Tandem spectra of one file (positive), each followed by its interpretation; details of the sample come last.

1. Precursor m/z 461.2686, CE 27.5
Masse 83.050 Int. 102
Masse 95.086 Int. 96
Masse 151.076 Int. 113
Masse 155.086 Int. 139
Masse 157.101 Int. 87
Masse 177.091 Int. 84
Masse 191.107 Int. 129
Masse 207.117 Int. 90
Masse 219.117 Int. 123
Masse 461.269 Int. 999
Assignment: Ion formula C30H37O4+; adduct and structure open.
Peak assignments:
  83.050 C5H7O+
  95.086 C7H11+
  151.076 C9H11O2+
  155.086 C12H11+
  157.101 C12H13+
  177.091 C11H13O2+
  191.107 C12H15O2+
  207.117 C16H15+
  219.117 C17H15+
  461.269 C30H37O4+ precursor

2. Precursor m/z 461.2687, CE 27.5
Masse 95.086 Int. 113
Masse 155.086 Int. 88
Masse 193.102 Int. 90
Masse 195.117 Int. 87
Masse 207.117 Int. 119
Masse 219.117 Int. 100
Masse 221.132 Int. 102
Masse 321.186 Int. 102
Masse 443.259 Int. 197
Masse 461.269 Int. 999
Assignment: Ion formula C30H37O4+; adduct and structure open.
Peak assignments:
  95.086 C7H11+
  155.086 C12H11+
  193.102 C15H13+
  195.117 C15H15+
  207.117 C16H15+
  219.117 C17H15+
  221.132 C17H17+
  321.186 C22H25O2+
  443.259 C30H35O3+ (H2O lost)
  461.269 C30H37O4+ precursor

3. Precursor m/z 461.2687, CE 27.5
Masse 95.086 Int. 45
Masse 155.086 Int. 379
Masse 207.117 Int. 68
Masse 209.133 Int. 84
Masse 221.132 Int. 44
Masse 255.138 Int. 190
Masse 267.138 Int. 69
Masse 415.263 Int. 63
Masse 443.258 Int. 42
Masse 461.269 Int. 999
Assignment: Ion formula C30H37O4+; adduct and structure open.
Peak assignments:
  95.086 C7H11+
  155.086 C12H11+
  207.117 C16H15+
  209.133 C16H17+
  221.132 C17H17+
  255.138 C17H19O2+
  267.138 C18H19O2+
  415.263 C29H35O2+ (CH2O2 lost)
  443.258 C30H35O3+ (H2O lost)
  461.269 C30H37O4+ precursor

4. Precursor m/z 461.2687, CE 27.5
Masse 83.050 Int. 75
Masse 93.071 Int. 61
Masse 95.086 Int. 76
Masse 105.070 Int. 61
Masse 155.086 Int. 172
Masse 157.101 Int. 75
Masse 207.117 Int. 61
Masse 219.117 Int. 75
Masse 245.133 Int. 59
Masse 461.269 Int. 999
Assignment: Ion formula C30H37O4+; adduct and structure open.
Peak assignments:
  83.050 C5H7O+
  93.071 C7H9+
  95.086 C7H11+
  105.070 C8H9+
  155.086 C12H11+
  157.101 C12H13+
  207.117 C16H15+
  219.117 C17H15+
  245.133 C19H17+
  461.269 C30H37O4+ precursor

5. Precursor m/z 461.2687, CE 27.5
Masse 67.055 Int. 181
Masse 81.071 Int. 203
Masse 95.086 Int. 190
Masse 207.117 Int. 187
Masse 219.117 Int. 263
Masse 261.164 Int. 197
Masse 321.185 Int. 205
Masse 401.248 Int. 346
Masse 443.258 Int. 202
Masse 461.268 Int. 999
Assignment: Best ion formula, uncertain: C30H37O4+.
Peak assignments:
  67.055 C5H7+
  81.071 C6H9+
  95.086 C7H11+
  207.117 C16H15+
  219.117 C17H15+
  261.164 C20H21+
  321.185 C22H25O2+
  401.248 C28H33O2+ (C2H4O2 lost)
  443.258 C30H35O3+ (H2O lost)
  461.268 C30H37O4+ precursor

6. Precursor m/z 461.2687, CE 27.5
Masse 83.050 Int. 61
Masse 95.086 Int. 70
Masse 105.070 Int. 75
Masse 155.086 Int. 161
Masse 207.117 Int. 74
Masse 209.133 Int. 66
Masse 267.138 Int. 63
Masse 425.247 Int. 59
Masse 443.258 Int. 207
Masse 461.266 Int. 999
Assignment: No confident match or formula.

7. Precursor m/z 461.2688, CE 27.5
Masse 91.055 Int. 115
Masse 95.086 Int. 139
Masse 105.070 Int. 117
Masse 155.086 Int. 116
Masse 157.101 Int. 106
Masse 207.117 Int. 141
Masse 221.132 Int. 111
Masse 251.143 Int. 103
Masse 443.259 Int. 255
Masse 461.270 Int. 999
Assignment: Ion formula C30H37O4+; adduct and structure open.
Peak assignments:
  91.055 C7H7+
  95.086 C7H11+
  105.070 C8H9+
  155.086 C12H11+
  157.101 C12H13+
  207.117 C16H15+
  221.132 C17H17+
  251.143 C18H19O+
  443.259 C30H35O3+ (H2O lost)
  461.270 C30H37O4+ precursor

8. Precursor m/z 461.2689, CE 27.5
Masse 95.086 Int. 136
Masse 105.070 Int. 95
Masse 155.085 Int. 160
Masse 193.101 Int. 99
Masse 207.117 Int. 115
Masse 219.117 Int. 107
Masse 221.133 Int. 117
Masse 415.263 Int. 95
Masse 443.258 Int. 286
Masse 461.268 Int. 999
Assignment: Ion formula C30H37O4+; adduct and structure open.
Peak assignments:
  95.086 C7H11+
  105.070 C8H9+
  155.085 C12H11+
  193.101 C15H13+
  207.117 C16H15+
  219.117 C17H15+
  221.133 C17H17+
  415.263 C29H35O2+ (CH2O2 lost)
  443.258 C30H35O3+ (H2O lost)
  461.268 C30H37O4+ precursor

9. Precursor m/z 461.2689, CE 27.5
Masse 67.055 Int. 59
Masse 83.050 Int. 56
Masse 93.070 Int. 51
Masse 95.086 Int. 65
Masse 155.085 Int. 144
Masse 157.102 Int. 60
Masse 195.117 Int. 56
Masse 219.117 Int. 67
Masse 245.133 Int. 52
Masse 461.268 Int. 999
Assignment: Ion formula C30H37O4+; adduct and structure open.
Peak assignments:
  67.055 C5H7+
  83.050 C5H7O+
  93.070 C7H9+
  95.086 C7H11+
  155.085 C12H11+
  157.102 C12H13+
  195.117 C15H15+
  219.117 C17H15+
  245.133 C19H17+
  461.268 C30H37O4+ precursor

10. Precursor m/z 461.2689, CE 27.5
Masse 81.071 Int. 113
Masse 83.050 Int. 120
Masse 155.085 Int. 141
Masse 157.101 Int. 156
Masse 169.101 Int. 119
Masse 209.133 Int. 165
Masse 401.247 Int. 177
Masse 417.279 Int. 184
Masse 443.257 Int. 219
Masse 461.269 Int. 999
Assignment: Ion formula C30H37O4+; adduct and structure open.
Peak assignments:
  81.071 C6H9+
  83.050 C5H7O+
  155.085 C12H11+
  157.101 C12H13+
  169.101 C13H13+
  209.133 C16H17+
  401.247 C28H33O2+ (C2H4O2 lost)
  417.279 C29H37O2+ (CO2 lost)
  443.257 C30H35O3+ (H2O lost)
  461.269 C30H37O4+ precursor

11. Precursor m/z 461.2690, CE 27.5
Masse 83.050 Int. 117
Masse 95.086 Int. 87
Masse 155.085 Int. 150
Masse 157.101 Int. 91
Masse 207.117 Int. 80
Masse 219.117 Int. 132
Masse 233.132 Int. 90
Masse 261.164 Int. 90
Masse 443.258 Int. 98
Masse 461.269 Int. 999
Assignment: Ion formula C30H37O4+; adduct and structure open.
Peak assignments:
  83.050 C5H7O+
  95.086 C7H11+
  155.085 C12H11+
  157.101 C12H13+
  207.117 C16H15+
  219.117 C17H15+
  233.132 C18H17+
  261.164 C20H21+
  443.258 C30H35O3+ (H2O lost)
  461.269 C30H37O4+ precursor

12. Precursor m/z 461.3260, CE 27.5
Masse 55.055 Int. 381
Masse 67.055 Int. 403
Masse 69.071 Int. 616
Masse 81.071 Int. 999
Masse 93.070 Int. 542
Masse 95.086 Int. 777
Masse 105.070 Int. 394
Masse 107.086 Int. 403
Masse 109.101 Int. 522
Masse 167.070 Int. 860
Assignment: Ion formula C28H45O5+; adduct and structure open.
Peak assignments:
  55.055 C4H7+
  67.055 C5H7+
  69.071 C5H9+
  81.071 C6H9+
  93.070 C7H9+
  95.086 C7H11+
  105.070 C8H9+
  107.086 C8H11+
  109.101 C8H13+
  167.070 C9H11O3+

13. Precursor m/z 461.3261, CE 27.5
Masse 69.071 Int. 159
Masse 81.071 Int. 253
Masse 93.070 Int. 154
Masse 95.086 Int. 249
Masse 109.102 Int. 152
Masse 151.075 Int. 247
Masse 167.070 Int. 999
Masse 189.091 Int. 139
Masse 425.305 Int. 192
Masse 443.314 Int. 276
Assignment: Ion formula C28H45O5+; adduct and structure open.
Peak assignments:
  69.071 C5H9+
  81.071 C6H9+
  93.070 C7H9+
  95.086 C7H11+
  109.102 C8H13+
  151.075 C9H11O2+
  167.070 C9H11O3+
  189.091 C12H13O2+
  425.305 C28H41O3+ (2 H2O lost)

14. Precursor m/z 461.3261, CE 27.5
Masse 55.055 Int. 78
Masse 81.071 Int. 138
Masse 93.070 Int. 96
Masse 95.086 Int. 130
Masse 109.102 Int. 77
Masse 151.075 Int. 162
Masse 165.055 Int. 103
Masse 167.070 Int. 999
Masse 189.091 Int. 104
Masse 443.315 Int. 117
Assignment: Ion formula C28H45O5+; adduct and structure open.
Peak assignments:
  55.055 C4H7+
  81.071 C6H9+
  93.070 C7H9+
  95.086 C7H11+
  109.102 C8H13+
  151.075 C9H11O2+
  165.055 C9H9O3+
  167.070 C9H11O3+
  189.091 C12H13O2+
  443.315 C28H43O4+ (H2O lost)

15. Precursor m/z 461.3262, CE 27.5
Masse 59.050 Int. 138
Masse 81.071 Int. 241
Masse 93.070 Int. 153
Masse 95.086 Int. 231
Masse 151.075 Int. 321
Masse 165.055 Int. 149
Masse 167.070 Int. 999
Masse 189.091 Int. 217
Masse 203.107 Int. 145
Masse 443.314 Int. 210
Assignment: Ion formula C28H45O5+; adduct and structure open.
Peak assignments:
  59.050 C3H7O+
  81.071 C6H9+
  93.070 C7H9+
  95.086 C7H11+
  151.075 C9H11O2+
  165.055 C9H9O3+
  167.070 C9H11O3+
  189.091 C12H13O2+
  203.107 C13H15O2+

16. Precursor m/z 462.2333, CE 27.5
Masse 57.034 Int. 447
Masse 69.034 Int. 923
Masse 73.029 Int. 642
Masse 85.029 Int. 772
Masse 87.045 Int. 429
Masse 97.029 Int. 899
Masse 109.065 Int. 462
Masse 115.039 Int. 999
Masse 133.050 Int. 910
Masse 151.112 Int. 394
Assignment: Ion formula C21H36NO10+; adduct and structure open.
Peak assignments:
  57.034 C3H5O+
  69.034 C4H5O+
  73.029 C3H5O2+
  85.029 C4H5O2+
  87.045 C4H7O2+
  97.029 C5H5O2+
  109.065 C7H9O+
  115.039 C5H7O3+
  133.050 C5H9O4+
  151.112 C10H15O+

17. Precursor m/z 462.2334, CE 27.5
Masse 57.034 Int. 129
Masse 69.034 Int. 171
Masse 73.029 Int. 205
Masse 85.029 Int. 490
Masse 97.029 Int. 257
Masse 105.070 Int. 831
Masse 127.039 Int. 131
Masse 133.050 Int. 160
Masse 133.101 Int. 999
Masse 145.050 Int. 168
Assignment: Ion C21H36NO10+, likely [M+NH4]+ of C21H32O10; structure open. Class: Prenol lipids.
Candidates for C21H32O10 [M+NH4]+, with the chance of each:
  CC(C)c1ccc(COC2OC(COC3OCC(O)(CO)C3O)C(O)C(O)C2O)cc1 (in silico): 15%
  CC(C)c1ccc(COC2OC(COC3OCC(O)C(O)C3O)C(O)C(O)C2O)cc1: 11%
  something else: 74%
Peak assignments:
  57.034 C3H5O+
  69.034 C4H5O+
  73.029 C3H5O2+
  85.029 C4H5O2+
  97.029 C5H5O2+
  105.070 C8H9+
  127.039 C6H7O3+
  133.050 C5H9O4+
  133.101 C10H13+
  145.050 C6H9O4+

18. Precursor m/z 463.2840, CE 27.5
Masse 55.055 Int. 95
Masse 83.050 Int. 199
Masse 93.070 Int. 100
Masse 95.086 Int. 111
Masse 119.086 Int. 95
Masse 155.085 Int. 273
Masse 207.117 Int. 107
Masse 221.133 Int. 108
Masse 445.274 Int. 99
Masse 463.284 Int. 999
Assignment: Ion formula C30H39O4+; adduct and structure open.
Candidates, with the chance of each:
  CC1=CCC(C(C)C2CCC3(C)C4=C(C=CC23C)C=C2C=CC(=O)OC(C)(C)C2CC4)OC1=O as [M+H]+ (in silico): 10%
  CC1=CCC(C(C)C2CCC3(C)C4=C(C=C(C=CC(=O)O)C(=C(C)C)C=C4)CCC23C)OC1=O as [M+H]+: 5%
  Colobetaolactone D, CC1=CCC(C(C)C2CC(O)C3(C)C4=C(C=C5C=CC(=O)OC(C)(C)C5CC4)CCC23C)OC1=O as [M+H-H2O]+: 4%
  something else: 81%
Peak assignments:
  55.055 C4H7+
  83.050 C5H7O+
  93.070 C7H9+
  95.086 C7H11+
  119.086 C9H11+
  155.085 C12H11+
  207.117 C16H15+
  221.133 C17H17+
  445.274 C30H37O3+ (H2O lost)
  463.284 C30H39O4+ precursor

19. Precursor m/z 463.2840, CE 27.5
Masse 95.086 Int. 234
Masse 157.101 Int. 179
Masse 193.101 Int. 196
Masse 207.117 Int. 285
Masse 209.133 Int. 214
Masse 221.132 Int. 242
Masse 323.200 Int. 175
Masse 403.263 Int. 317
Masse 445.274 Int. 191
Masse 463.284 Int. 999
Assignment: Ion formula C30H39O4+; adduct and structure open.
Peak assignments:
  95.086 C7H11+
  157.101 C12H13+
  193.101 C15H13+
  207.117 C16H15+
  209.133 C16H17+
  221.132 C17H17+
  323.200 C22H27O2+
  403.263 C28H35O2+ (C2H4O2 lost)
  445.274 C30H37O3+ (H2O lost)
  463.284 C30H39O4+ precursor

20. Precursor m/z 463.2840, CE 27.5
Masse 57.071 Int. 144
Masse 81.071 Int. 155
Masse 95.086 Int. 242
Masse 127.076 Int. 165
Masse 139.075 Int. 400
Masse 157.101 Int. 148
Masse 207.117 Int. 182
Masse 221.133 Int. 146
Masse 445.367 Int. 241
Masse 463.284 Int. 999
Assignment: Ion formula C30H39O4+; adduct and structure open.
Candidates, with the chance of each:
  CC1=CCC(C(C)C2CCC3(C)C4=C(C=CC23C)C=C2C=CC(=O)OC(C)(C)C2CC4)OC1=O as [M+H]+ (in silico): 10%
  CC1=CCC(C(C)C2CCC3(C)C4=C(C=C(C=CC(=O)O)C(=C(C)C)C=C4)CCC23C)OC1=O as [M+H]+: 5%
  Colobetaolactone D, CC1=CCC(C(C)C2CC(O)C3(C)C4=C(C=C5C=CC(=O)OC(C)(C)C5CC4)CCC23C)OC1=O as [M+H-H2O]+: 4%
  something else: 81%
Peak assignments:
  57.071 C4H9+
  81.071 C6H9+
  95.086 C7H11+
  127.076 C7H11O2+
  139.075 C8H11O2+
  157.101 C12H13+
  207.117 C16H15+
  221.133 C17H17+
  463.284 C30H39O4+ precursor

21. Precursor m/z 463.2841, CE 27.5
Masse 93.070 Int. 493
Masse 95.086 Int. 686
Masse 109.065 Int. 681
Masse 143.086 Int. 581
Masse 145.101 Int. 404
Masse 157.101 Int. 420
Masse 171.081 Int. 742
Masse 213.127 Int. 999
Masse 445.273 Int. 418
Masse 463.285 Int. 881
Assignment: Best ion formula, uncertain: C30H39O4+.
Peak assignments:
  93.070 C7H9+
  95.086 C7H11+
  109.065 C7H9O+
  143.086 C11H11+
  145.101 C11H13+
  157.101 C12H13+
  171.081 C12H11O+
  213.127 C15H17O+
  445.273 C30H37O3+ (H2O lost)
  463.285 C30H39O4+ precursor

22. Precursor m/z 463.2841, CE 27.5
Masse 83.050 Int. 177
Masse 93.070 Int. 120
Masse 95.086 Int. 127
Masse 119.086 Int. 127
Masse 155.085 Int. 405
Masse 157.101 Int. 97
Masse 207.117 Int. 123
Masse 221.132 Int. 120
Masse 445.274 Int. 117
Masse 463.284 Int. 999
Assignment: Ion formula C30H39O4+; adduct and structure open.
Peak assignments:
  83.050 C5H7O+
  93.070 C7H9+
  95.086 C7H11+
  119.086 C9H11+
  155.085 C12H11+
  157.101 C12H13+
  207.117 C16H15+
  221.132 C17H17+
  445.274 C30H37O3+ (H2O lost)
  463.284 C30H39O4+ precursor

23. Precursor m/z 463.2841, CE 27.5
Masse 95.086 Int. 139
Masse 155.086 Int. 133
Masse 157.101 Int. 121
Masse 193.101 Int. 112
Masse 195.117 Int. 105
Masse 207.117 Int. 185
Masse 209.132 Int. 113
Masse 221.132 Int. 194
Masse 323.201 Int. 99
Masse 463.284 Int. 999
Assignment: Ion formula C30H39O4+; adduct and structure open.
Peak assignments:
  95.086 C7H11+
  155.086 C12H11+
  157.101 C12H13+
  193.101 C15H13+
  195.117 C15H15+
  207.117 C16H15+
  209.132 C16H17+
  221.132 C17H17+
  323.201 C22H27O2+
  463.284 C30H39O4+ precursor

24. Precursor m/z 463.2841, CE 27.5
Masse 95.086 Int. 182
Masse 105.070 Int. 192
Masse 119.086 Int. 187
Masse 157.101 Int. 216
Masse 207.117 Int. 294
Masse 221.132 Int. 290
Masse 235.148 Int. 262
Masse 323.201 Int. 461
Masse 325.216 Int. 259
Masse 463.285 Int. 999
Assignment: Ion formula C30H39O4+; adduct and structure open.
Peak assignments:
  95.086 C7H11+
  105.070 C8H9+
  119.086 C9H11+
  157.101 C12H13+
  207.117 C16H15+
  221.132 C17H17+
  235.148 C18H19+
  323.201 C22H27O2+
  325.216 C22H29O2+
  463.285 C30H39O4+ precursor

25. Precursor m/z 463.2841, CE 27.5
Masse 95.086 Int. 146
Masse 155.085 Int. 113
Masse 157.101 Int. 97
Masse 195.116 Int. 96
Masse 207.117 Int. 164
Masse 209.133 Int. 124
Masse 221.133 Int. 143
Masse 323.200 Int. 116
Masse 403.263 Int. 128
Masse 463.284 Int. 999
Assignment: Ion formula C30H39O4+; adduct and structure open.
Peak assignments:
  95.086 C7H11+
  155.085 C12H11+
  157.101 C12H13+
  195.116 C15H15+
  207.117 C16H15+
  209.133 C16H17+
  221.133 C17H17+
  323.200 C22H27O2+
  403.263 C28H35O2+ (C2H4O2 lost)
  463.284 C30H39O4+ precursor

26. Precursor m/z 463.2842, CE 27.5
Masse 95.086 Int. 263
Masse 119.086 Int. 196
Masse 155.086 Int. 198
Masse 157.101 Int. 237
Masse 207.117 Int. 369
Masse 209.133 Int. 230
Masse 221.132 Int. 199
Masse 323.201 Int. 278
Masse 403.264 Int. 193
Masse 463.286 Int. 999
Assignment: Ion formula C30H39O4+; adduct and structure open.
Candidates, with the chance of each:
  CC1=CCC(C(C)C2CCC3(C)C4=C(C=CC23C)C=C2C=CC(=O)OC(C)(C)C2CC4)OC1=O as [M+H]+ (in silico): 10%
  CC1=CCC(C(C)C2CCC3(C)C4=C(C=C(C=CC(=O)O)C(=C(C)C)C=C4)CCC23C)OC1=O as [M+H]+: 5%
  Colobetaolactone D, CC1=CCC(C(C)C2CC(O)C3(C)C4=C(C=C5C=CC(=O)OC(C)(C)C5CC4)CCC23C)OC1=O as [M+H-H2O]+: 4%
  something else: 81%
Peak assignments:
  95.086 C7H11+
  119.086 C9H11+
  155.086 C12H11+
  157.101 C12H13+
  207.117 C16H15+
  209.133 C16H17+
  221.132 C17H17+
  323.201 C22H27O2+
  403.264 C28H35O2+ (C2H4O2 lost)
  463.286 C30H39O4+ precursor

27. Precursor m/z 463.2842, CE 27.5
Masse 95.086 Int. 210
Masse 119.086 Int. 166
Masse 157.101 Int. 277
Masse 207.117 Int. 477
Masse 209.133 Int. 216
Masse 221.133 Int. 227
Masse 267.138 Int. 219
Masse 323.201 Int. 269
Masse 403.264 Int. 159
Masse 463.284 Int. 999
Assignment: Ion formula C30H39O4+; adduct and structure open.
Peak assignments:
  95.086 C7H11+
  119.086 C9H11+
  157.101 C12H13+
  207.117 C16H15+
  209.133 C16H17+
  221.133 C17H17+
  267.138 C18H19O2+
  323.201 C22H27O2+
  403.264 C28H35O2+ (C2H4O2 lost)
  463.284 C30H39O4+ precursor

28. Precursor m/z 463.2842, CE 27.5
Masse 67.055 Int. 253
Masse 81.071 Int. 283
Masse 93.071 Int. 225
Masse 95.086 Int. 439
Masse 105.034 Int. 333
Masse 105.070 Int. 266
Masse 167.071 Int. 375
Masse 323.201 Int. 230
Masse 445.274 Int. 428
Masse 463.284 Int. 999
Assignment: Ion formula C30H39O4+; adduct and structure open.
Peak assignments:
  67.055 C5H7+
  81.071 C6H9+
  93.071 C7H9+
  95.086 C7H11+
  105.034 C7H5O+
  105.070 C8H9+
  167.071 C9H11O3+
  323.201 C22H27O2+
  445.274 C30H37O3+ (H2O lost)
  463.284 C30H39O4+ precursor

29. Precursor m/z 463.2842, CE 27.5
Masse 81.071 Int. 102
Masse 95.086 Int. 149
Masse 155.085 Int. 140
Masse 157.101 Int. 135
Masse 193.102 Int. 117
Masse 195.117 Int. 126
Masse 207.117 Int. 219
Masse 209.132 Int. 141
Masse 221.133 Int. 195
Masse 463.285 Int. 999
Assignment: Ion formula C30H39O4+; adduct and structure open.
Peak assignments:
  81.071 C6H9+
  95.086 C7H11+
  155.085 C12H11+
  157.101 C12H13+
  193.102 C15H13+
  195.117 C15H15+
  207.117 C16H15+
  209.132 C16H17+
  221.133 C17H17+
  463.285 C30H39O4+ precursor

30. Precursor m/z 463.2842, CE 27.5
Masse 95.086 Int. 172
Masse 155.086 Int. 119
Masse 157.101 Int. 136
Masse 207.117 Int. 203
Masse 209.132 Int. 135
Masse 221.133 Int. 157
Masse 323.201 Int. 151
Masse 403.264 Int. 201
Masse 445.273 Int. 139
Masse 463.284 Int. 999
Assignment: Ion formula C30H39O4+; adduct and structure open.
Peak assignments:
  95.086 C7H11+
  155.086 C12H11+
  157.101 C12H13+
  207.117 C16H15+
  209.132 C16H17+
  221.133 C17H17+
  323.201 C22H27O2+
  403.264 C28H35O2+ (C2H4O2 lost)
  445.273 C30H37O3+ (H2O lost)
  463.284 C30H39O4+ precursor

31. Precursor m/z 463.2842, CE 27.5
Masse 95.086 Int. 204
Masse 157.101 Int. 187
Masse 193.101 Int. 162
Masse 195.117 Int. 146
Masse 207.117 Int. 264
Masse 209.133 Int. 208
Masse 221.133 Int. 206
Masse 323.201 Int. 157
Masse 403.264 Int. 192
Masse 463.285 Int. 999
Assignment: Ion formula C30H39O4+; adduct and structure open.
Peak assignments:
  95.086 C7H11+
  157.101 C12H13+
  193.101 C15H13+
  195.117 C15H15+
  207.117 C16H15+
  209.133 C16H17+
  221.133 C17H17+
  323.201 C22H27O2+
  403.264 C28H35O2+ (C2H4O2 lost)
  463.285 C30H39O4+ precursor

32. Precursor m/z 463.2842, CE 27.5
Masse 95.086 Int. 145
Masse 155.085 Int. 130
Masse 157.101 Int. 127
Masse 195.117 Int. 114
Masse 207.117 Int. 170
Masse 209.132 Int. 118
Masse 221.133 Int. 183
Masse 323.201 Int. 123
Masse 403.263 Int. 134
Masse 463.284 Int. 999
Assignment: Ion formula C30H39O4+; adduct and structure open.
Peak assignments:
  95.086 C7H11+
  155.085 C12H11+
  157.101 C12H13+
  195.117 C15H15+
  207.117 C16H15+
  209.132 C16H17+
  221.133 C17H17+
  323.201 C22H27O2+
  403.263 C28H35O2+ (C2H4O2 lost)
  463.284 C30H39O4+ precursor

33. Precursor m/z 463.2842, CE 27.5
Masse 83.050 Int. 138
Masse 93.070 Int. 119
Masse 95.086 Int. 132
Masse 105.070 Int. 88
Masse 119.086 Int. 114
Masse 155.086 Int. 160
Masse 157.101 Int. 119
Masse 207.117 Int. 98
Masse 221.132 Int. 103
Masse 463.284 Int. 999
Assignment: Ion formula C30H39O4+; adduct and structure open.
Candidates, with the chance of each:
  CC1=CCC(C(C)C2CCC3(C)C4=C(C=CC23C)C=C2C=CC(=O)OC(C)(C)C2CC4)OC1=O as [M+H]+ (in silico): 10%
  CC1=CCC(C(C)C2CCC3(C)C4=C(C=C(C=CC(=O)O)C(=C(C)C)C=C4)CCC23C)OC1=O as [M+H]+: 5%
  Colobetaolactone D, CC1=CCC(C(C)C2CC(O)C3(C)C4=C(C=C5C=CC(=O)OC(C)(C)C5CC4)CCC23C)OC1=O as [M+H-H2O]+: 4%
  something else: 81%
Peak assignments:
  83.050 C5H7O+
  93.070 C7H9+
  95.086 C7H11+
  105.070 C8H9+
  119.086 C9H11+
  155.086 C12H11+
  157.101 C12H13+
  207.117 C16H15+
  221.132 C17H17+
  463.284 C30H39O4+ precursor

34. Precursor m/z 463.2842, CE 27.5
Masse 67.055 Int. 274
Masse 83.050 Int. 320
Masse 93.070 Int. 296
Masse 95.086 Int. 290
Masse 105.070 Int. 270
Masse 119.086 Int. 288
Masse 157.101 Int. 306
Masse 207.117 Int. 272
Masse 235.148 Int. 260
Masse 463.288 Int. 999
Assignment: Ion formula C30H39O4+; adduct and structure open.
Candidates, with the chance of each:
  CC1=CCC(C(C)C2CCC3(C)C4=C(C=CC23C)C=C2C=CC(=O)OC(C)(C)C2CC4)OC1=O as [M+H]+ (in silico): 10%
  CC1=CCC(C(C)C2CCC3(C)C4=C(C=C(C=CC(=O)O)C(=C(C)C)C=C4)CCC23C)OC1=O as [M+H]+: 5%
  Colobetaolactone D, CC1=CCC(C(C)C2CC(O)C3(C)C4=C(C=C5C=CC(=O)OC(C)(C)C5CC4)CCC23C)OC1=O as [M+H-H2O]+: 4%
  something else: 81%
Peak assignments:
  67.055 C5H7+
  83.050 C5H7O+
  93.070 C7H9+
  95.086 C7H11+
  105.070 C8H9+
  119.086 C9H11+
  157.101 C12H13+
  207.117 C16H15+
  235.148 C18H19+
  463.288 C30H39O4+ precursor

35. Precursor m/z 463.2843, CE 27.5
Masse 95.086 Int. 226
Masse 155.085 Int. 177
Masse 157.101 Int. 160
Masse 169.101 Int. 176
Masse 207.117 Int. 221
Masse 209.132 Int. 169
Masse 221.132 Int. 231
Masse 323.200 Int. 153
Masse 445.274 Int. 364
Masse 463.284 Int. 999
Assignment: Ion formula C30H39O4+; adduct and structure open.
Peak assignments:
  95.086 C7H11+
  155.085 C12H11+
  157.101 C12H13+
  169.101 C13H13+
  207.117 C16H15+
  209.132 C16H17+
  221.132 C17H17+
  323.200 C22H27O2+
  445.274 C30H37O3+ (H2O lost)
  463.284 C30H39O4+ precursor

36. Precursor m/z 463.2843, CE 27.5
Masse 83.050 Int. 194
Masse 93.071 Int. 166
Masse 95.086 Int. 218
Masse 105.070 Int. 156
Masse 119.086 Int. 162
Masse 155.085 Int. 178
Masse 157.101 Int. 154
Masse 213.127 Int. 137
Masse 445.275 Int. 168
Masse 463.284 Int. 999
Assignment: Ion formula C30H39O4+; adduct and structure open.
Candidates, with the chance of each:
  CC1=CCC(C(C)C2CCC3(C)C4=C(C=CC23C)C=C2C=CC(=O)OC(C)(C)C2CC4)OC1=O as [M+H]+ (in silico): 10%
  CC1=CCC(C(C)C2CCC3(C)C4=C(C=C(C=CC(=O)O)C(=C(C)C)C=C4)CCC23C)OC1=O as [M+H]+: 5%
  Colobetaolactone D, CC1=CCC(C(C)C2CC(O)C3(C)C4=C(C=C5C=CC(=O)OC(C)(C)C5CC4)CCC23C)OC1=O as [M+H-H2O]+: 4%
  something else: 81%
Peak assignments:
  83.050 C5H7O+
  93.071 C7H9+
  95.086 C7H11+
  105.070 C8H9+
  119.086 C9H11+
  155.085 C12H11+
  157.101 C12H13+
  213.127 C15H17O+
  445.275 C30H37O3+ (H2O lost)
  463.284 C30H39O4+ precursor

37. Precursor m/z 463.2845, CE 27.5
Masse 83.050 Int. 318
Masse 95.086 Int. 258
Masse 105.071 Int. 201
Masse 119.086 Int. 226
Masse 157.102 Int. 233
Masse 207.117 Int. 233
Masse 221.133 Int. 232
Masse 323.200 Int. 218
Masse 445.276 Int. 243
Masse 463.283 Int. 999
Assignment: Ion formula C30H39O4+; adduct and structure open.
Candidates, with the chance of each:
  CC1=CCC(C(C)C2CCC3(C)C4=C(C=CC23C)C=C2C=CC(=O)OC(C)(C)C2CC4)OC1=O as [M+H]+ (in silico): 10%
  CC1=CCC(C(C)C2CCC3(C)C4=C(C=C(C=CC(=O)O)C(=C(C)C)C=C4)CCC23C)OC1=O as [M+H]+: 5%
  Colobetaolactone D, CC1=CCC(C(C)C2CC(O)C3(C)C4=C(C=C5C=CC(=O)OC(C)(C)C5CC4)CCC23C)OC1=O as [M+H-H2O]+: 4%
  something else: 81%
Peak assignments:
  83.050 C5H7O+
  95.086 C7H11+
  105.071 C8H9+
  119.086 C9H11+
  157.102 C12H13+
  207.117 C16H15+
  221.133 C17H17+
  323.200 C22H27O2+
  445.276 C30H37O3+ (H2O lost)
  463.283 C30H39O4+ precursor

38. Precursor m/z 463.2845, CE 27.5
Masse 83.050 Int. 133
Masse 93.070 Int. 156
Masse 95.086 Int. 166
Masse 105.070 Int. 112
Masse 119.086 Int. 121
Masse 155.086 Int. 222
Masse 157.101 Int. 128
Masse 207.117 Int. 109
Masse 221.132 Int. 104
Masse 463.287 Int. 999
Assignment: Ion formula C30H39O4+; adduct and structure open.
Candidates, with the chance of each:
  CC1=CCC(C(C)C2CCC3(C)C4=C(C=CC23C)C=C2C=CC(=O)OC(C)(C)C2CC4)OC1=O as [M+H]+ (in silico): 10%
  CC1=CCC(C(C)C2CCC3(C)C4=C(C=C(C=CC(=O)O)C(=C(C)C)C=C4)CCC23C)OC1=O as [M+H]+: 5%
  Colobetaolactone D, CC1=CCC(C(C)C2CC(O)C3(C)C4=C(C=C5C=CC(=O)OC(C)(C)C5CC4)CCC23C)OC1=O as [M+H-H2O]+: 4%
  something else: 81%
Peak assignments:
  83.050 C5H7O+
  93.070 C7H9+
  95.086 C7H11+
  105.070 C8H9+
  119.086 C9H11+
  155.086 C12H11+
  157.101 C12H13+
  207.117 C16H15+
  221.132 C17H17+
  463.287 C30H39O4+ precursor

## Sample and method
Organism listed for the study: Schisandra chinensis
Instrument: Q Exactive
Dataset: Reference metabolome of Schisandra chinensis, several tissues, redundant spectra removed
